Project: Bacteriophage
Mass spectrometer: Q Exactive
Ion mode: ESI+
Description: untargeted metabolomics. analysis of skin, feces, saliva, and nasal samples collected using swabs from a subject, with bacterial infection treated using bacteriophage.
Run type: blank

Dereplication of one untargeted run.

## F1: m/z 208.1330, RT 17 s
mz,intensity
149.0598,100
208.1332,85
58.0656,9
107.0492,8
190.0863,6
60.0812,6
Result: Ion formula C12H18NO2+; adduct and structure open.
Peak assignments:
- 208.1332 = precursor
- 149.0598 = C9H9O2+ (loss of C3H9N)
- 107.0492 = C7H7O+
- 60.0812 = C3H10N+
- 58.0656 = C3H8N+

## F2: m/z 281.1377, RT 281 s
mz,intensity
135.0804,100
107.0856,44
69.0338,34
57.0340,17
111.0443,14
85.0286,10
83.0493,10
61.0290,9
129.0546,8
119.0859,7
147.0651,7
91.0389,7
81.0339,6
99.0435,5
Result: Ion formula C15H21O5+; adduct and structure open.
Peak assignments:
- 147.0651 = C6H11O4+
- 135.0804 = C9H11O+
- 129.0546 = C6H9O3+
- 119.0859 = C9H11+
- 111.0443 = C6H7O2+
- 107.0856 = C8H11+
- 99.0435 = C5H7O2+
- 91.0389 = C3H7O3+
- 85.0286 = C4H5O2+
- 83.0493 = C5H7O+
- 81.0339 = C5H5O+
- 69.0338 = C4H5O+
- 61.0290 = C2H5O2+
- 57.0340 = C3H5O+
Possible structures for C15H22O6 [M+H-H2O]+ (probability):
- Cc1ccc(C2OC(CO)C(O)C(C(O)CO)O2)cc1C (27%)
- Cc1ccc(C2OCC(O)C(C(O)C(O)CO)O2)cc1C (9%)
- Cc1ccc(C2OCC(O)C(C(O)C(O)CO)O2)c(C)c1 (7%)
- none of these (57%)

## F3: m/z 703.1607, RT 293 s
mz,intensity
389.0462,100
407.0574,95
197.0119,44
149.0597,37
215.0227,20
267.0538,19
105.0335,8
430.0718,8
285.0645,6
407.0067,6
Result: Precursor ion composition C29H33F2N2O14S+; no structure assigned.
Peak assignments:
- 285.0645 = C9H17O8S+
- 267.0538 = C9H15O7S+
- 215.0227 = C5H11O7S+
- 197.0119 = C5H9O6S+
- 149.0597 = C9H9O2+
- 105.0335 = C7H5O+

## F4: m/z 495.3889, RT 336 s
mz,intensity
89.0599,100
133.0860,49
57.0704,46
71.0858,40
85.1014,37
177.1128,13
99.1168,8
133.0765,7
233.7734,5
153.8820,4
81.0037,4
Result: Ion formula C26H55O8+; adduct and structure open. Likely class: Organooxygen compounds.
Peak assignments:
- 177.1128 = C8H17O4+
- 133.0860 = C6H13O3+
- 99.1168 = C7H15+
- 89.0599 = C4H9O2+
- 85.1014 = C6H13+
- 71.0858 = C5H11+
- 57.0704 = C4H9+
